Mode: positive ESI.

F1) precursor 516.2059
++++ [above 50% of base peak] at m/z 149.0961 [C10H13O+].
+++ [15-50%] at m/z 311.1498 [C16H23O6+], 167.1060 [C10H15O2+], 293.1396 [C16H21O5+], 121.1014 [C9H13+].
++ [4-15%] at m/z 93.0690 [C7H9+], 150.1000, 97.0271 [C5H5O2+].
+ [below 4%] at m/z 81.0320, 163.0420, 168.1107, 111.0456, 79.0534.
Interpretation: C23H34NO12+; most likely C23H30O12 as [M+NH4]+. No structure assigned. Likely class: Saccharolipids. (p = 0.97). tR 2.3 min.
Structure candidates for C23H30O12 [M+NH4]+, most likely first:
- 26% Eucaglobulin, CC(C)(O)C1CC=C(C(=O)OCC2OC(OC(=O)c3cc(O)c(O)c(O)c3)C(O)C(O)C2O)CC1
- 10% Eucalmaidin B, CC(C)(O)C1CC=C(C(=O)OCC2OC(Oc3c(O)cc(C(=O)O)cc3O)C(O)C(O)C2O)CC1
- 9% cypellocarpin A, CC(C)(O)C1CC=C(C(=O)OCC2OC(Oc3cc(C(=O)O)cc(O)c3O)C(O)C(O)C2O)CC1
- 55% something else

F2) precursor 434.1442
++++ [above 50% of base peak] at m/z 246.0768 [C13H12NO4+], 231.0522.
++ [4-15%] at m/z 232.0555, 247.0808, 151.0765 [C9H11O2+], 130.0692, 255.1109, 184.0485.
+ [below 4%] at m/z 270.0844, 190.0846, 395.1662, 167.0543, 203.0628, 137.0588, 156.0443, 337.1156.
Interpretation: C21H24NO9+; most likely C21H23NO9 as [M+H]+. No structure assigned. Likely class: Organooxygen compounds. (p = 0.94). tR 2.7 min.
Structure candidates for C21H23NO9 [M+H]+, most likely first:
- 5% COc1c2ccoc2nc2c(OC)c(OC3OC(C)C(OC(C)=O)C(O)C3O)ccc12 (in silico)
- 5% COc1c2ccoc2nc2c(OC)c(OC3OC(C)C(O)C(OC(C)=O)C3O)ccc12 (in silico)
- 90% something else

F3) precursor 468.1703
++++ [above 50% of base peak] at m/z 138.0548 [C7H8NO2+], 204.0886 [C8H14NO5+].
+++ [15-50%] at m/z 144.0651 [C6H10NO3+], 126.0545 [C6H8NO2+], 186.0770 [C8H12NO4+], 168.0650 [C8H10NO3+], 97.0282 [C5H5O2+].
++ [4-15%] at m/z 115.0382 [C5H7O3+], 127.0396 [C6H7O3+], 84.0442 [C4H6NO+], 211.0611 [C10H11O5+], 85.0286 [C4H5O2+], 139.0592, 229.0674 [C17H9O+], 98.0618 [C5H8NO+], 99.0417, 96.0446 [C5H6NO+], 109.0308.
Interpretation: Ion formula C18H30NO13+; adduct and structure open. Likely class: Organooxygen compounds. (p = 0.97). tR 2.8 min.
Structure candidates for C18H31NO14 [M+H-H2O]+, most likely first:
- 27% CC(=O)NC1C(O)OC(COC2OCC(O)C(O)C2OC2OCC(O)C(O)C2O)C(O)C1O
- 3% CC(=O)NC1C(O)OC(COC2OCC(OC3OCC(O)C(O)C3O)C(O)C2O)C(O)C1O (in silico)
- 70% something else

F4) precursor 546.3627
++++ [above 50% of base peak] at m/z 546.3649 [precursor], 528.3550 [C28H50NO8+ loss of H2O].
+++ [15-50%] at m/z 510.3448 [C28H48NO7+ loss of 2 H2O], 352.3226 [C22H42NO2+], 334.3102 [C22H40NO+].
++ [4-15%] at m/z 529.3543, 370.3324 [C22H44NO3+], 99.0095 [C4H3O3+], 353.3280, 335.3113, 85.1028 [C6H13+], 93.0682 [C7H9+], 95.0856 [C7H11+].
+ [below 4%] at m/z 159.0300 [C6H7O5+], 511.3559, 222.2266, 492.3424, 85.0660 [C5H9O+].
Interpretation: C28H52NO9+; most likely C28H51NO9 as [M+H]+. No structure assigned. (p = 0.91). tR 3.0 min.
Structure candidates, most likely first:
- 19% CCCCC(C)C(=O)C(CC(C)CCCCCCC(O)CC(O)C(C)N)OC(=O)CC(CC(=O)O)C(=O)O as [M+H]+ (in silico)
- 7% CCCCC(C)C(O)C(CC(C)CC(O)CCCCC(O)CC(O)C(C)N)OC(=O)CC(CC(=O)O)C(=O)O as [M+H-H2O]+
- 5% CCCCC(C)C(OC(=O)CC(CC(=O)O)C(=O)O)C(O)CC(C)CC(O)CCCCC(O)CC(O)C(C)N as [M+H-H2O]+
- 69% something else

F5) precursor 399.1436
++++ [above 50% of base peak] at m/z 135.0444 [C8H7O2+].
+++ [15-50%] at m/z 399.1451 [precursor], 181.0866 [C10H13O3+], 195.0669 [C10H11O4+].
++ [4-15%] at m/z 369.1339 [C21H21O6+ loss of CH2O], 152.0467, 149.0240 [C8H5O3+], 136.0474, 115.0539 [C9H7+], 188.0855.
+ [below 4%] at m/z 173.0601, 105.0356, 145.0659.
Interpretation: Ion formula C22H23O7+; adduct and structure open. (p = 0.99). tR 3.1 min.
Structure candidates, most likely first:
- 6% C=C1C(=O)OCC1C(c1ccc2c(c1)OCO2)c1cc(OC)c(OC)c(OC)c1 as [M+H]+
- 4% COc1cc(C(=O)C2COC(c3ccc4c(c3)OCO4)C2CO)cc(OC)c1OC as [M+H-H2O]+
- 90% something else

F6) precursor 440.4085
++++ [above 50% of base peak] at m/z 440.4087 [precursor].
+++ [15-50%] at m/z 340.3223 [C21H42NO2+], 283.2633 [C18H35O2+].
++ [4-15%] at m/z 102.0920 [C5H12NO+], 300.2884 [C18H38NO2+], 85.0652 [C5H9O+], 81.0714 [C6H9+], 341.3230, 284.2657, 366.3383 [C23H44NO2+ loss of C4H10O].
+ [below 4%] at m/z 384.3471 [C23H46NO3+ loss of C4H8], 128.1062 [C7H14NO+], 283.2307, 97.1005 [C7H13+], 308.8038, 123.1133, 84.0815 [C5H10N+], 109.0990.
Interpretation: C27H54NO3+; most likely C27H53NO3 as [M+H]+. No structure assigned. (p = 0.94). tR 4.1 min.
Structure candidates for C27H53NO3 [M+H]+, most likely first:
- 20% CCCCCCCCCCCCCCCC(=O)OCCN1C(C)(C)CC(O)CC1(C)C (in silico)
- 80% something else

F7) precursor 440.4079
++++ [above 50% of base peak] at m/z 440.4081 [precursor].
+++ [15-50%] at m/z 340.3203 [C21H42NO2+], 283.2633 [C18H35O2+], 300.2900 [C18H38NO2+], 102.0902 [C5H12NO+].
++ [4-15%] at m/z 85.0636 [C5H9O+], 341.3200 [C25H41+ loss of C2H13NO3], 123.1191, 193.0138, 284.2669, 85.0986.
+ [below 4%] at m/z 385.3504, 384.3411, 301.2972, 125.0100, 294.0585, 103.0994, 437.9995.
Interpretation: C27H54NO3+; most likely C27H53NO3 as [M+H]+. No structure assigned. (p = 0.93). tR 4.1 min.
Structure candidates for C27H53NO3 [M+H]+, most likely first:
- 20% CCCCCCCCCCCCCCCC(=O)OCCN1C(C)(C)CC(O)CC1(C)C (in silico)
- 80% something else

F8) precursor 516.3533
++++ [above 50% of base peak] at m/z 373.1845 [C18H29O8+], 103.0382 [C4H7O3+], 516.3519 [precursor].
+++ [15-50%] at m/z 241.1402, 135.0795 [C9H11O+], 121.0665 [C8H9O+], 235.1215, 179.1108, 147.0694, 247.2035 [C17H27O+], 291.2353 [C19H31O2+], 374.1812 [C17H28NO8+], 175.0958 [C8H15O4+], 85.0993 [C6H13+].
++ [4-15%] at m/z 87.0424 [C4H7O2+], 131.0693 [C6H11O3+], 149.0933, 221.1195.
Interpretation: Ion formula C27H50NO8+; adduct and structure open. (p = 0.98). tR 4.1 min.

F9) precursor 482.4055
++++ [above 50% of base peak] at m/z 283.1731 [C12H27O7+].
+++ [15-50%] at m/z 89.0591, 133.0869, 177.1146.
++ [4-15%] at m/z 482.4069 [precursor], 239.1477 [C10H23O6+], 87.0423 [C4H7O2+], 284.1794, 134.0848, 465.3772 [C25H53O7+ loss of NH3], 283.1358, 196.9621.
+ [below 4%] at m/z 107.0669, 195.1209, 357.0655, 184.0152.
Interpretation: Ion formula C25H56NO7+; adduct and structure open. Likely class: Organooxygen compounds. (p = 1.00). tR 4.4 min.

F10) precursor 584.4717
++++ [above 50% of base peak] at m/z 371.2296 [C16H35O9+], 133.0889.
+++ [15-50%] at m/z 89.0591 [C4H9O2+], 584.4748 [precursor], 177.1130 [C8H17O4+], 327.2072.
++ [4-15%] at m/z 134.0935, 372.2259 [C15H34NO9+], 155.1783 [C11H23+], 235.1557 [C11H23O5+], 239.1537, 280.0616, 79.0233, 205.1958 [C15H25+], 569.4489.
+ [below 4%] at m/z 254.9476, 180.0121, 265.1632.
Interpretation: Ion formula C30H66NO9+; adduct and structure open. Likely class: Organooxygen compounds. (p = 0.97). tR 4.5 min.

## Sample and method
Mass spectrometer: Maxis II HD Bruker q-TOF
Material: (2R)-2-[(1E,3E)-penta-1,3-dienyl]-2,3-dihydro-1-benzofuran-5,7-diol
Run type: standard
Dataset: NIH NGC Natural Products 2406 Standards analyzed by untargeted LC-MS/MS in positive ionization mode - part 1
